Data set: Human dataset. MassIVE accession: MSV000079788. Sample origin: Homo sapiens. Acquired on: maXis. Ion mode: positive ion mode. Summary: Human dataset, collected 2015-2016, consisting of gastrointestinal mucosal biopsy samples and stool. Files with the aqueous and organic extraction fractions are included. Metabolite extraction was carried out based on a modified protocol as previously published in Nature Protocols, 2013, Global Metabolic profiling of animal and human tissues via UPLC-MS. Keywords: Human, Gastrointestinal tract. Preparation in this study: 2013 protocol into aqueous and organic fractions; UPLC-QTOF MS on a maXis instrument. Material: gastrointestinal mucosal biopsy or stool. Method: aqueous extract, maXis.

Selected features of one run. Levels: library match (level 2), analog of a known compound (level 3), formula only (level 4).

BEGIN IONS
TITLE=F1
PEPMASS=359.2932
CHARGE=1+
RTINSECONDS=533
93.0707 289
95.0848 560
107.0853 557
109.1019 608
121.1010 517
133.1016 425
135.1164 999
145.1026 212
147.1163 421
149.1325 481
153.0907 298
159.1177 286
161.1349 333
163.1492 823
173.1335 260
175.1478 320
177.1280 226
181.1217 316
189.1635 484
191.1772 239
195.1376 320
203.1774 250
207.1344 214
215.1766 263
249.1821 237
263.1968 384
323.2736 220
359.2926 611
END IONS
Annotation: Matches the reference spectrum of Lithocholic acid. Formula C24H40O3, ion [M+H-H2O]+, structure CC(CCC(=O)O)C1CCC2C3CCC4CC(O)CCC4(C)C3CCC12C.
Peak assignments: 95.0848 C7H11+; 107.0853 C8H11+; 109.1019 C8H13+; 121.1010 C9H13+; 133.1016 C10H13+; 135.1164 C10H15+; 147.1163 C11H15+; 149.1325 C11H17+; 153.0907 C9H13O2+; 159.1177 C12H15+; 163.1492 C12H19+; 173.1335 C13H17+; 175.1478 C13H19+; 177.1280 C12H17O+; 181.1217 C11H17O2+; 189.1635 C14H21+; 195.1376 C12H19O2+; 323.2736 C24H35+; 359.2926 C24H39O2+ (precursor)

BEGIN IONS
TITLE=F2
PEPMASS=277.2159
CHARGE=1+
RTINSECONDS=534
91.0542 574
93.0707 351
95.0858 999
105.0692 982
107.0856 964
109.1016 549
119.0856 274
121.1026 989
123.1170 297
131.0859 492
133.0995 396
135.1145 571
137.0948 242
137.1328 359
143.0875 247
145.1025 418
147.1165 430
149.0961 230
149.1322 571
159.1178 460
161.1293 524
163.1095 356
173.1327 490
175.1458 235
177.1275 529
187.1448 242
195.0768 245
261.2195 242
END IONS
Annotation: The ion is C18H29O2+. Confidence 1.00.
Peak assignments: 91.0542 C7H7+; 93.0707 C7H9+; 95.0858 C7H11+; 105.0692 C8H9+; 107.0856 C8H11+; 109.1016 C8H13+; 119.0856 C9H11+; 123.1170 C9H15+; 131.0859 C10H11+; 137.1328 C10H17+; 147.1165 C11H15+; 149.0961 C10H13O+; 149.1322 C11H17+; 159.1178 C12H15+; 173.1327 C13H17+; 177.1275 C12H17O+

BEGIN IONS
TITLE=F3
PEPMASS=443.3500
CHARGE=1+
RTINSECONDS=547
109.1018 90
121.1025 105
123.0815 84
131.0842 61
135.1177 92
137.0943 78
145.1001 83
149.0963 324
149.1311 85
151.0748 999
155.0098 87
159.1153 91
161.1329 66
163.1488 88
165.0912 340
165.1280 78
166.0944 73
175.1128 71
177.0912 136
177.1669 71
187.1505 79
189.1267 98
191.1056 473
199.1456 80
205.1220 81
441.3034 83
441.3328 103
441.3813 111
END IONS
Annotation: The ion is C29H47O3+. Class: Prenol lipids. Confidence 0.95.
Peak assignments: 109.1018 C8H13+; 123.0815 C8H11O+; 135.1177 C10H15+; 149.0963 C10H13O+; 151.0748 C9H11O2+; 161.1329 C12H17+; 163.1488 C12H19+; 165.0912 C10H13O2+; 165.1280 C11H17O+; 175.1128 C12H15O+; 177.0912 C11H13O2+; 189.1267 C13H17O+; 191.1056 C12H15O2+; 205.1220 C13H17O2+

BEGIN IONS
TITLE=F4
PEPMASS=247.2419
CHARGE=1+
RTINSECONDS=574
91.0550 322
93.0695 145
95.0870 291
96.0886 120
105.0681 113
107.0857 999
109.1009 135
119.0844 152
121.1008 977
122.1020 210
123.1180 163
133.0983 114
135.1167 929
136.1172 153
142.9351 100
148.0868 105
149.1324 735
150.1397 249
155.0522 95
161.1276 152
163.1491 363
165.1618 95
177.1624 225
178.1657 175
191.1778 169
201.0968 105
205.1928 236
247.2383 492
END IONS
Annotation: The ion is C18H31+. Confidence 1.00.
Peak assignments: 91.0550 C7H7+; 93.0695 C7H9+; 107.0857 C8H11+; 109.1009 C8H13+; 121.1008 C9H13+; 135.1167 C10H15+; 149.1324 C11H17+; 163.1491 C12H19+

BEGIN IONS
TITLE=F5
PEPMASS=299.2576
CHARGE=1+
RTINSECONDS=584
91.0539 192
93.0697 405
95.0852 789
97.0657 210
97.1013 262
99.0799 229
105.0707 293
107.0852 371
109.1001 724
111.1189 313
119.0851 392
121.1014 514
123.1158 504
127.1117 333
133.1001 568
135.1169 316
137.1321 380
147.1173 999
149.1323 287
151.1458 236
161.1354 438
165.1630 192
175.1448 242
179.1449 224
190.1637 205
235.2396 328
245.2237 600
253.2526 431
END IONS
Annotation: The ion is C18H35O3+. Confidence 1.00.
Peak assignments: 91.0539 C7H7+; 93.0697 C7H9+; 95.0852 C7H11+; 97.0657 C6H9O+; 97.1013 C7H13+; 99.0799 C6H11O+; 105.0707 C8H9+; 107.0852 C8H11+; 119.0851 C9H11+; 121.1014 C9H13+; 123.1158 C9H15+; 127.1117 C8H15O+; 135.1169 C10H15+; 137.1321 C10H17+; 147.1173 C11H15+; 149.1323 C11H17+; 165.1630 C12H21+; 253.2526 C17H33O+

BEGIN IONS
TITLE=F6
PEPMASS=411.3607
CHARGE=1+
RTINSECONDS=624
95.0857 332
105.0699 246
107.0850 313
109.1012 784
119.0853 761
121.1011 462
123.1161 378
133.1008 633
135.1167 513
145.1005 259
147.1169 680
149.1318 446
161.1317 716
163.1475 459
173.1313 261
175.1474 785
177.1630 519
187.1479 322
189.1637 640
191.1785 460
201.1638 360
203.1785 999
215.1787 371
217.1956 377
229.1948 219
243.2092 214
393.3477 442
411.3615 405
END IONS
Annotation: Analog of Soyaspongenol C (CC1(C)C=CC2(C)CCC3(C)C(=CCC4C5(C)CCC(O)C(C)(CO)C5CCC43C)C2C1); mass difference -30.0106, -CH2O. Likely C29H46O, observed as [M+H]+. The scaffold is a hypothesis.
Peak assignments: 95.0857 C7H11+; 105.0699 C8H9+; 107.0850 C8H11+; 109.1012 C8H13+; 119.0853 C9H11+; 121.1011 C9H13+; 123.1161 C9H15+; 133.1008 C10H13+; 135.1167 C10H15+; 145.1005 C11H13+; 147.1169 C11H15+; 149.1318 C11H17+; 161.1317 C12H17+; 163.1475 C12H19+; 175.1474 C13H19+; 177.1630 C13H21+; 187.1479 C14H19+; 189.1637 C14H21+; 191.1785 C14H23+; 201.1638 C15H21+; 203.1785 C15H23+; 215.1787 C16H23+; 217.1956 C16H25+; 229.1948 C17H25+; 411.3615 C29H47O+ (precursor)

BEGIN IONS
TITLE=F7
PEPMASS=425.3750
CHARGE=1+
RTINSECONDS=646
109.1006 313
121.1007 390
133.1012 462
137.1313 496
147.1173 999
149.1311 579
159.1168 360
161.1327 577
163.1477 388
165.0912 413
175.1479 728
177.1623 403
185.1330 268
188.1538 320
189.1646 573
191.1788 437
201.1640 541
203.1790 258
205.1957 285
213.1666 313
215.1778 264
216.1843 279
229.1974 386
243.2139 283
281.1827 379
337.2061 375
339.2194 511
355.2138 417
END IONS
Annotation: The ion is C30H49O+. Confidence 1.00.
Possible structures (probability): Lupenone, C=C(C)C1CCC2(C)CCC3(C)C(CCC4C5(C)CCC(=O)C(C)(C)C5CCC43C)C12 as [M+H]+: 16%; Protopanaxadiol, CC(C)=CCCC(C)(O)C1CCC2(C)C1C(O)CC1C3(C)CCC(O)C(C)(C)C3CCC12C as [M+H-2H2O]+: 7%; Betulin, C=C(C)C1CCC2(CO)CCC3(C)C(CCC4C5(C)CCC(O)C(C)(C)C5CCC43C)C12 as [M+H-H2O]+: 5%; 3-epi-glochidiol, C=C(C)C1CCC2(C)CCC3(C)C(CCC4C5(C)C(O)CC(O)C(C)(C)C5CCC43C)C12 as [M+H-H2O]+: 5%; something else: 67%
Peak assignments: 109.1006 C8H13+; 121.1007 C9H13+; 133.1012 C10H13+; 147.1173 C11H15+; 159.1168 C12H15+; 161.1327 C12H17+; 163.1477 C12H19+; 175.1479 C13H19+; 185.1330 C14H17+; 189.1646 C14H21+; 191.1788 C14H23+; 201.1640 C15H21+; 203.1790 C15H23+; 205.1957 C15H25+

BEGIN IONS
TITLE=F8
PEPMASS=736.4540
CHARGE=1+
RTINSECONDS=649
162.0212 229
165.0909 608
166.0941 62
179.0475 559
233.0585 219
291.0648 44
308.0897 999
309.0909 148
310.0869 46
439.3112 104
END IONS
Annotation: Ion C39H66N3O8S+, likely [M+H]+ of C39H65N3O8S; structure open. Confidence 0.92.
Peak assignments: 165.0909 C10H13O2+
